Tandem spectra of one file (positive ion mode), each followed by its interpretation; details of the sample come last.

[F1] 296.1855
279.1590:1.00 (C16H23O4+ (NH3 lost));247.1328:0.96 (C15H19O3+ (CH7NO lost));261.1484:0.89 (C16H21O3+ (H2O + NH3 lost));229.1223:0.88 (C15H17O2+ (CH9NO2 lost));246.1488:0.62 (C15H20NO2+ (CH6O2 lost));219.1380:0.44 (C14H19O2+ (C2H7NO2 lost));264.1594:0.43 (C15H22NO3+ (CH4O lost));233.1535:0.34 (C15H21O2+ (CH5NO2 lost));
123.0804:0.26 (C8H11O+ (C8H15NO3 lost));201.1272:0.25 (C14H17O+ (C2H9NO3 lost));157.1012:0.25 (C12H13+ (C4H13NO4 lost));187.1116:0.23 (C13H15O+ (C3H11NO3 lost));173.1325:0.19 (C13H17+ (C3H9NO4 lost));159.1169:0.19 (C12H15+ (C4H11NO4 lost));185.0965:0.17 (C13H13O+ (C3H13NO3 lost));205.1223:0.15 (C13H17O2+ (C3H9NO2 lost));
183.1170:0.15 (C14H15+ (C2H11NO4 lost));251.1641:0.14 (C15H23O3+ (CH3NO lost));296.1857:0.11 (C16H26NO4+ precursor);165.0910:0.11;107.0855:0.11 (C8H11+ (C8H15NO4 lost));203.1064:0.10 (C13H15O2+ (C3H11NO2 lost));143.0855:0.10 (C11H11+ (C5H15NO4 lost));280.1624:0.10;
243.1378:0.09 (C16H19O2+ (2 H2O + NH3 lost));155.0702:0.08 (C8H11O3+ (C8H15NO lost));125.0960:0.08 (C8H13O+ (C8H13NO3 lost));262.1524:0.08;177.1275:0.08 (C12H17O+ (C4H9NO3 lost));169.1012:0.07 (C13H13+ (C3H13NO4 lost));230.1261:0.07;248.1358:0.06;
278.1066:0.06;218.1543:0.06 (C14H20NO+ (C2H6O3 lost));203.1429:0.05 (C14H19O+ (C2H7NO3 lost));211.1117:0.04 (C15H15O+ (CH11NO3 lost))
What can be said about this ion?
Level 3: related to the [M+H]+ ion of Cycloheximide, CC1CC(C)C(=O)C(C(O)CC2CC(=O)N=C(O)C2)C1, with +CH2 (+14.0157 Da). Likely C16H25NO4, observed as [M+H]+. The formula is firmer than the structure. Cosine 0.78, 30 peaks. Observed at 228 s.

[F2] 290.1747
154.1227:1.00 (C9H16NO+ (C8H8O2 lost));290.1750:0.42 (C17H24NO3+ precursor);109.1012:0.37 (C8H13+ (C9H11NO3 lost));137.0597:0.34 (C8H9O2+ (C9H15NO lost));154.0863:0.25 (C8H12NO2+ (C9H12O lost));169.0860:0.17 (C9H13O3+ (C8H11N lost));137.0961:0.15 (C9H13O+ (C8H11NO2 lost));109.0648:0.08 (C7H9O+ (C10H15NO2 lost));
227.1280:0.06;155.1259:0.05;123.0806:0.05 (C8H11O+ (C9H13NO2 lost));166.1228:0.04 (C10H16NO+ (C7H8O2 lost));180.0657:0.04 (C9H10NO3+ (C8H14 lost));127.0753:0.04;249.1096:0.03
Best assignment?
Composition C17H24NO3+; not identified further. Observed at 224 s.

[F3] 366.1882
264.1569:1.00 (C13H23NNaO3+ (C4H6O3 lost));366.1886:0.78 (C17H29NNaO6+ precursor);166.0838:0.18 (C7H13NNaO2+);268.1153:0.10 (C11H19NNaO5+ (C6H10O lost));265.1603:0.09;348.1780:0.08 (C17H27NNaO5+ (H2O lost));304.1881:0.04
What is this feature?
Level 2: 3-hydroxy-6-[[(E)-3-hydroxy-2,4-dimethylhept-4-enoyl]amino]-2,4-dimethyl-5-oxohexanoic acid | C17H29NO6 | [M+Na]+ | CCC=C(C)C(O)C(C)C(O)=NCC(=O)C(C)C(O)C(C)C(=O)O. Class: Organic acids and derivatives / Hydroxy acids and derivatives. Observed at 224 s.

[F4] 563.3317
264.1594:1.00 (C15H22NO3+);247.1329:0.73 (C15H19O3+);265.1435:0.62 (C15H21O4+);282.1700:0.53 (C15H24NO4+);246.1489:0.45 (C15H20NO2+);229.1224:0.38 (C15H17O2+);219.1380:0.14 (C14H19O2+);265.1627:0.09;
237.1485:0.08 (C14H21O3+);248.1363:0.07;218.1540:0.07 (C14H20NO+);157.1012:0.06 (C12H13+);187.1118:0.06 (C13H15O+);205.1223:0.06 (C13H17O2+);283.1735:0.05;266.1469:0.05;
201.1274:0.04 (C14H17O+);159.1169:0.04;185.0960:0.04;230.1256:0.03;123.0805:0.03;165.0911:0.03
Best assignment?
Composition C30H47N2O8+; not identified further. Observed at 225 s.

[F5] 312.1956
312.1958:1.00 (C20H26NO2+ precursor);145.1012:0.11 (C11H13+ (C9H13NO2 lost));294.1855:0.09 (C20H24NO+ (H2O lost));147.1169:0.08 (C11H15+ (C9H11NO2 lost));105.0699:0.07 (C8H9+);204.1018:0.06 (C12H14NO2+ (C8H12 lost));121.1011:0.05 (C9H13+ (C11H13NO2 lost));119.0856:0.05 (C9H11+ (C11H15NO2 lost));
266.1902:0.04 (C19H24N+ (CH2O2 lost));123.0806:0.02 (C8H11O+ (C12H15NO lost));242.1173:0.02 (C15H16NO2+ (C5H10 lost));243.1254:0.02 (C15H17NO2+•);180.1021:0.02 (C10H14NO2+ (C10H12 lost));166.0863:0.02 (C9H12NO2+ (C11H14 lost));239.1670:0.01 (C17H21N+•);123.0417:0.01;
230.1179:0.01 (C14H16NO2+ (C6H10 lost));107.0855:0.01 (C8H11+);218.1177:0.01 (C13H16NO2+ (C7H10 lost));181.0835:0.01;224.1437:0.01 (C16H18N+ (C4H8O2 lost));206.1177:0.01 (C12H16NO2+ (C8H10 lost));295.1873:0.01;238.1591:0.01 (C17H20N+ (C3H6O2 lost));
248.9002:0.01;134.0962:0.01 (C9H12N+ (C11H14O2 lost));172.1118:0.01 (C12H14N+ (C8H12O2 lost));280.1543:0.01;178.0859:0.01 (C10H12NO2+ (C10H14 lost));175.1115:0.01 (C12H15O+ (C8H11NO lost));188.1067:0.01 (C12H14NO+ (C8H12O lost));125.0597:0.01 (C7H9O2+ (C13H17N lost));
152.0709:0.01 (C8H10NO2+ (C12H16 lost));136.1122:0.01 (C9H14N+ (C11H12O2 lost));117.0699:0.01 (C9H9+ (C11H17NO2 lost));109.0645:0.01 (C7H9O+)
What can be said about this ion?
Composition C20H26NO2+; not identified further. Observed at 249 s.

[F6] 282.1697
247.1324:1.00 (C15H19O3+ (H2O + NH3 lost));229.1219:0.77 (C15H17O2+ (2 H2O + NH3 lost));246.1485:0.60 (C15H20NO2+ (2 H2O lost));265.1429:0.31 (C15H21O4+ (NH3 lost));264.1589:0.31 (C15H22NO3+ (H2O lost));205.1219:0.24 (C13H17O2+ (C2H7NO2 lost));219.1376:0.23 (C14H19O2+ (CH5NO2 lost));185.0957:0.17 (C13H13O+ (C2H11NO3 lost));
187.1114:0.16 (C13H15O+ (C2H9NO3 lost));157.1010:0.16 (C12H13+ (C3H11NO4 lost));201.1270:0.13 (C14H17O+ (CH7NO3 lost));123.0802:0.12 (C8H11O+ (C7H13NO3 lost));159.1166:0.10 (C12H15+ (C3H9NO4 lost));169.1009:0.07 (C13H13+ (C2H11NO4 lost));183.1165:0.07 (C14H15+ (CH9NO4 lost));248.1357:0.07;
218.1537:0.07 (C14H20NO+ (CH2O2 + H2O lost));165.0907:0.06 (C10H13O2+ (C5H11NO2 lost));173.1322:0.06 (C13H17+ (C2H7NO4 lost));228.1380:0.06 (C15H18NO+ (3 H2O lost));237.1481:0.06 (C14H21O3+ (CH3NO lost));230.1252:0.05;204.1380:0.04 (C13H18NO+ (C2H6O3 lost));211.1114:0.04 (C15H15O+ (H9NO3 lost));
282.1694:0.03 (C15H24NO4+ precursor);177.1270:0.03 (C12H17O+ (C3H7NO3 lost))
Annotation?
Neutral formula C15H23NO4 ([M+H]+); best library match Cycloheximide, SMILES CC1CC(C)C(=O)C(C(O)CC2CC(=O)N=C(O)C2)C1. (Organoheterocyclic compounds / Piperidines). Observed at 235 s.

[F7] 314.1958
279.1591:1.00 (C16H23O4+ (H2O + NH3 lost));261.1485:0.60 (C16H21O3+ (2 H2O + NH3 lost));247.1329:0.58 (C15H19O3+ (CH9NO2 lost));229.1223:0.41 (C15H17O2+ (CH11NO3 lost));264.1594:0.27 (C15H22NO3+ (CH6O2 lost));246.1489:0.26 (C15H20NO2+ (CH8O3 lost));219.1380:0.19 (C14H19O2+ (C2H9NO3 lost));233.1537:0.16 (C15H21O2+ (CH7NO3 lost));
201.1273:0.11 (C14H17O+ (C2H11NO4 lost));280.1625:0.11;157.1012:0.10 (C12H13+ (C4H15NO5 lost));187.1116:0.09 (C13H15O+ (C3H13NO4 lost));265.1433:0.08 (C15H21O4+ (CH7NO lost));171.0651:0.08 (C8H11O4+ (C8H17NO lost));296.1854:0.08 (C16H26NO4+ (H2O lost));251.1642:0.07 (C15H23O3+ (CH5NO2 lost));
123.0804:0.07 (C8H11O+ (C8H17NO4 lost));173.1325:0.07 (C13H17+ (C3H11NO5 lost));170.0811:0.07 (C8H12NO3+ (C8H16O2 lost));203.1065:0.06 (C13H15O2+ (C3H13NO3 lost));262.1517:0.06;125.0962:0.06 (C8H13O+ (C8H15NO4 lost));185.0961:0.06 (C13H13O+ (C3H15NO4 lost));205.1223:0.06 (C13H17O2+ (C3H11NO3 lost));
159.1167:0.05 (C12H15+ (C4H13NO5 lost));143.0855:0.05 (C11H11+ (C5H17NO5 lost));248.1360:0.05;183.1168:0.05 (C14H15+ (C2H13NO5 lost));227.1180:0.05;107.0856:0.04 (C8H11+);155.0702:0.04 (C8H11O3+ (C8H17NO2 lost));297.1700:0.04 (C16H25O5+ (NH3 lost));
165.0911:0.04;230.1260:0.03;269.1283:0.03;243.1377:0.03
Identity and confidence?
Composition C16H28NO5+; not identified further. Observed at 244 s.

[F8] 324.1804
154.1227:1.00 (C9H16NO+ (C8H10O4 lost));109.1012:0.32 (C8H13+);137.0961:0.31 (C9H13O+ (C8H13NO4 lost));171.0652:0.23 (C8H11O4+ (C9H15NO lost));170.0812:0.15 (C8H12NO3+ (C9H14O2 lost));142.0863:0.11 (C7H12NO2+ (C10H14O3 lost));188.0917:0.09 (C8H14NO4+ (C9H12O lost));125.0598:0.08 (C7H9O2+ (C10H17NO3 lost));
324.1801:0.08 (C17H26NO5+ precursor);155.1259:0.06;278.1753:0.05 (C16H24NO3+ (CH2O2 lost));306.1699:0.04;111.1169:0.03;119.0857:0.03;153.0547:0.03
What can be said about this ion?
Composition C17H26NO5+; not identified further. Observed at 248 s.

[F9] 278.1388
243.1016:1.00 (C15H15O3+ (H2O + NH3 lost));159.0805:0.77 (C11H11O+ (C4H9NO3 lost));201.0909:0.71 (C13H13O2+ (C2H7NO2 lost));260.1281:0.44 (C15H18NO3+ (H2O lost));175.0754:0.36 (C11H11O2+ (C4H9NO2 lost));278.1386:0.27 (C15H20NO4+ precursor);242.1175:0.15 (C15H16NO2+ (2 H2O lost));261.1121:0.12 (C15H17O4+ (NH3 lost));
135.0804:0.10 (C9H11O+ (C6H9NO3 lost));218.1176:0.09 (C13H16NO2+ (C2H4O2 lost));244.1049:0.08;149.0962:0.08 (C10H13O+ (C5H7NO3 lost));112.0393:0.08 (C5H6NO2+ (C10H14O2 lost));225.0910:0.07 (C15H13O2+ (2 H2O + NH3 lost));115.0753:0.06 (C6H11O2+ (C9H9NO2 lost));173.0960:0.06 (C12H13O+ (C3H7NO3 lost));
159.1168:0.05 (C12H15+ (C3H5NO4 lost));219.1017:0.05 (C13H15O3+ (C2H5NO lost));202.0944:0.05;215.1067:0.05 (C14H15O2+ (CH5NO2 lost));160.0835:0.04;261.1317:0.04;237.1102:0.03;177.1275:0.03;
125.0597:0.03;157.1012:0.03
Identity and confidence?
Composition C15H20NO4+; not identified further. Observed at 219 s.

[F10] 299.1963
264.1593:1.00 (C15H22NO3+ (H2O + NH3 lost));246.1488:0.82 (C15H20NO2+ (2 H2O + NH3 lost));282.1698:0.60 (C15H24NO4+ (NH3 lost));247.1327:0.30;265.1432:0.25;229.1223:0.14;219.1379:0.12 (C14H19O2+ (CH8N2O2 lost));265.1624:0.09;
247.1521:0.08;283.1732:0.06;201.1272:0.04 (C14H17O+ (CH10N2O3 lost));218.1539:0.04 (C14H20NO+ (CH7NO3 lost));159.1168:0.03;187.1117:0.03
Which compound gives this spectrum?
C15H27N2O4+; most likely C15H23NO4 as [M+NH4]+. No structure assigned. Observed at 219 s.
Ranked candidates for C15H23NO4 [M+NH4]+: Cycloheximide, CC1CC(C)C(=O)C(C(O)CC2CC(=O)NC(=O)C2)C1 0.09; CC1CC(C)C(=O)C(C(O)CC2CCC(=O)NC2=O)C1 0.08; not listed 0.83

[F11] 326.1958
154.1225:1.00 (C9H16NO+ (C8H12O4 lost));114.0549:0.99 (C5H8NO2+);109.1011:0.69 (C8H13+);326.1960:0.64 (C17H28NO5+ precursor);290.1748:0.63 (C17H24NO3+ (2 H2O lost));224.1644:0.46 (C13H22NO2+ (C4H6O3 lost));152.0706:0.43 (C8H10NO2+ (C9H18O3 lost));137.0596:0.30 (C8H9O2+ (C9H19NO3 lost));
166.1226:0.29 (C10H16NO+ (C7H12O4 lost));154.0862:0.28 (C8H12NO2+ (C9H16O3 lost));308.1854:0.28 (C17H26NO4+ (H2O lost));137.0960:0.22 (C9H13O+ (C8H15NO4 lost));180.0654:0.22 (C9H10NO3+ (C8H18O2 lost));172.0967:0.21 (C8H14NO3+ (C9H14O2 lost));198.0759:0.17 (C9H12NO4+ (C8H16O lost));142.0498:0.14 (C6H8NO3+ (C11H20O2 lost));
111.1167:0.12 (C8H15+);109.0648:0.09 (C7H9O+);270.1698:0.09 (C14H24NO4+ (C3H4O lost));291.1783:0.08;252.1592:0.07 (C14H22NO3+ (C3H6O2 lost));124.0756:0.07 (C7H10NO+);155.1258:0.06;155.0702:0.05 (C8H11O3+ (C9H17NO2 lost));
225.1678:0.04;309.1890:0.03;194.1173:0.03;264.1956:0.03;108.0807:0.03;264.1592:0.03;110.1045:0.03
Which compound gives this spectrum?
Composition C17H28NO5+; not identified further. Observed at 224 s.

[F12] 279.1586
279.1588:1.00 (C16H23O4+ precursor);261.1484:0.95 (C16H21O3+ (H2O lost));247.1328:0.90 (C15H19O3+ (CH4O lost));229.1223:0.89 (C15H17O2+ (CH6O2 lost));196.0651:0.70;201.1274:0.44 (C14H17O+ (C2H6O3 lost));123.0805:0.38 (C8H11O+ (C8H12O3 lost));107.0856:0.34 (C8H11+ (C8H12O4 lost));
143.0856:0.34 (C11H11+ (C5H12O4 lost));187.1118:0.33 (C13H15O+ (C3H8O3 lost));219.1380:0.33 (C14H19O2+ (C2H4O2 lost));185.0961:0.32 (C13H13O+ (C3H10O3 lost));183.1169:0.29 (C14H15+ (C2H8O4 lost));125.0962:0.26 (C8H13O+ (C8H10O3 lost));157.1013:0.25 (C12H13+ (C4H10O4 lost));205.1223:0.22 (C13H17O2+ (C3H6O2 lost));
159.1171:0.21 (C12H15+ (C4H8O4 lost));237.1488:0.20 (C14H21O3+ (C2H2O lost));203.1066:0.18 (C13H15O2+ (C3H8O2 lost));155.0703:0.17 (C8H11O3+ (C8H12O lost));243.1379:0.16 (C16H19O2+ (2 H2O lost));233.1537:0.14 (C15H21O2+ (CH2O2 lost));262.1122:0.14;221.0809:0.13 (C12H13O4+ (C4H10 lost));
115.0753:0.13 (C6H11O2+ (C10H12O2 lost));173.1324:0.13 (C13H17+ (C3H6O4 lost));211.1120:0.12 (C15H15O+ (CH8O3 lost));169.1012:0.11 (C13H13+ (C3H10O4 lost));263.0914:0.10;165.0911:0.10 (C10H13O2+ (C6H10O2 lost));149.0232:0.09 (C8H5O3+ (C8H18O lost));125.0596:0.08 (C7H9O2+ (C9H14O2 lost));
221.1154:0.07;245.1174:0.07 (C15H17O3+ (CH6O lost));239.0887:0.07;175.1116:0.06 (C12H15O+ (C4H8O3 lost))
Best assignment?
Composition C16H23O4+; not identified further. Observed at 228 s.

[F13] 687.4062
326.1961:1.00 (C17H28NO5+);290.1750:0.35 (C17H24NO3+);154.1227:0.18 (C9H16NO+);308.1855:0.18 (C17H26NO4+);224.1645:0.15 (C13H22NO2+);114.0550:0.13 (C5H8NO2+);327.1995:0.09;152.0706:0.06 (C8H10NO2+);
198.0760:0.05 (C9H12NO4+);154.0863:0.05 (C8H12NO2+);109.1012:0.05 (C8H13+);166.1227:0.04 (C10H16NO+);111.1168:0.04;137.0597:0.03;180.0655:0.03;172.0968:0.03
Identity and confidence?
Composition C34H59N2O12+; not identified further. Likely class: Hydroxy acids and derivatives. This ion alone may not settle the call. Observed at 225 s.

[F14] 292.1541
156.0655:1.00 (C7H10NO3+ (C9H12O lost));109.1012:0.88 (C8H13+ (C8H9NO4 lost));292.1541:0.40 (C16H22NO4+ precursor);201.0909:0.18 (C13H13O2+ (C3H9NO2 lost));246.1124:0.16 (C14H16NO3+ (C2H6O lost));204.1019:0.15 (C12H14NO2+ (C4H8O2 lost));137.0961:0.15 (C9H13O+ (C7H9NO3 lost));236.1281:0.09 (C13H18NO3+ (C3H4O lost));
233.0808:0.09 (C13H13O4+ (C3H9N lost));229.0860:0.08 (C14H13O3+ (C2H9NO lost));100.0393:0.07 (C4H6NO2+ (C12H16O2 lost));189.0910:0.07 (C12H13O2+ (C4H9NO2 lost));139.0389:0.06 (C7H7O3+ (C9H15NO lost));161.0961:0.05 (C11H13O+ (C5H9NO3 lost));192.0655:0.05 (C10H10NO3+ (C6H12O lost));274.1437:0.04 (C16H20NO3+ (H2O lost));
142.0499:0.04 (C6H8NO3+ (C10H14O lost));128.0342:0.04;157.0688:0.04;110.1046:0.04;149.0598:0.03;111.0440:0.03;187.0752:0.03;154.0498:0.03
What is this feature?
Composition C16H22NO4+; not identified further. Observed at 232 s.

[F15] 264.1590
247.1328:1.00 (C15H19O3+ (NH3 lost));229.1223:0.98 (C15H17O2+ (H2O + NH3 lost));246.1488:0.60 (C15H20NO2+ (H2O lost));185.0961:0.36 (C13H13O+ (C2H9NO2 lost));123.0804:0.27 (C8H11O+ (C7H11NO2 lost));187.1117:0.27 (C13H15O+ (C2H7NO2 lost));205.1222:0.27 (C13H17O2+ (C2H5NO lost));157.1012:0.18 (C12H13+ (C3H9NO3 lost));
201.1273:0.18 (C14H17O+ (CH5NO2 lost));159.1168:0.17 (C12H15+ (C3H7NO3 lost));264.1589:0.15 (C15H22NO3+ precursor);219.1380:0.13 (C14H19O2+ (CH3NO lost));183.1168:0.12 (C14H15+ (CH7NO3 lost));169.1011:0.11 (C13H13+ (C2H9NO3 lost));204.1383:0.09 (C13H18NO+ (C2H4O2 lost));173.1325:0.09 (C13H17+ (C2H5NO3 lost));
228.1384:0.08 (C15H18NO+ (2 H2O lost));165.0910:0.08 (C10H13O2+ (C5H9NO lost));211.1117:0.06 (C15H15O+ (2 H2O + NH3 lost));218.1539:0.06 (C14H20NO+ (CH2O2 lost));189.0909:0.06 (C12H13O2+ (C3H9NO lost));125.0961:0.05 (C8H13O+ (C7H9NO2 lost));177.1273:0.05 (C12H17O+ (C3H5NO2 lost));143.0855:0.04 (C11H11+ (C4H11NO3 lost));
107.0855:0.04 (C8H11+ (C7H11NO3 lost));230.1255:0.04;119.0855:0.03
Annotation?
Composition C15H22NO3+; not identified further. Observed at 235 s.

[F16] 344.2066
114.0549:1.00 (C5H8NO2+);154.1226:1.00 (C9H16NO+ (C8H14O5 lost));326.1960:0.79 (C17H28NO5+ (H2O lost));290.1749:0.69 (C17H24NO3+ (3 H2O lost));109.1012:0.60 (C8H13+);304.1517:0.58;224.1644:0.49 (C13H22NO2+ (C4H8O4 lost));152.0706:0.47 (C8H10NO2+ (C9H20O4 lost));
308.1855:0.30 (C17H26NO4+ (2 H2O lost));154.0862:0.29 (C8H12NO2+ (C9H18O4 lost));137.0597:0.27 (C8H9O2+);166.1226:0.27 (C10H16NO+ (C7H14O5 lost));180.0654:0.22 (C9H10NO3+ (C8H20O3 lost));137.0961:0.20 (C9H13O+);172.0967:0.20 (C8H14NO3+ (C9H16O3 lost));198.0759:0.17 (C9H12NO4+ (C8H18O2 lost));
111.1168:0.14 (C8H15+);142.0498:0.13 (C6H8NO3+);109.0648:0.08 (C7H9O+);270.1699:0.08 (C14H24NO4+ (C3H6O2 lost));252.1593:0.07;327.1996:0.07;124.0756:0.06 (C7H10NO+);291.1783:0.06;
287.1254:0.05;155.1258:0.05;155.0702:0.04 (C8H11O3+ (C9H19NO3 lost));194.1174:0.04;173.0808:0.03 (C8H13O4+ (C9H17NO2 lost));264.1957:0.03;225.1681:0.03;262.1798:0.03
Identity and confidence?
[M+H]+ of C17H29NO6. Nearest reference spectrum 3-hydroxy-6-[[(E)-3-hydroxy-2,4-dimethylhept-4-enoyl]amino]-2,4-dimethyl-5-oxohexanoic acid, CCC=C(C)C(O)C(C)C(O)=NCC(=O)C(C)C(O)C(C)C(=O)O; the fit is partial, so an isomer is as likely. Compound class: Hydroxy acids and derivatives. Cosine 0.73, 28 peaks. Observed at 228 s.

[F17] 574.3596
215.1392:1.00 (C10H19N2O3+);213.1598:0.23 (C11H21N2O2+);362.2076:0.20 (C19H28N3O4+);120.0808:0.13 (C8H10N+);185.1648:0.13 (C10H21N2O+);245.1284:0.10 (C14H17N2O2+);217.1335:0.08 (C13H17N2O+);230.1026:0.08 (C10H16NO5+);
293.1547:0.05 (C20H21O2+);216.1427:0.05
Identity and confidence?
C30H48N5O6+; most likely C30H47N5O6 as [M+H]+. No structure assigned. Likely class: Polypeptides. Observed at 221 s.

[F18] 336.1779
336.1781:1.00 (C16H27NNaO5+ precursor);210.0737:0.89 (C8H13NNaO4+ (C8H14O lost));211.0771:0.04
Annotation?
Composition C16H27NNaO5+; not identified further. Observed at 227 s.

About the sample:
Species: Streptomyces sp.
Acquired on: Q Exactive
Sample metadata: extract: methanol; medium: ISP-2 agar; material: culture extract; time: 14 days; method: C18 reversed phase, positive mode DDA, Q Exactive
Dataset: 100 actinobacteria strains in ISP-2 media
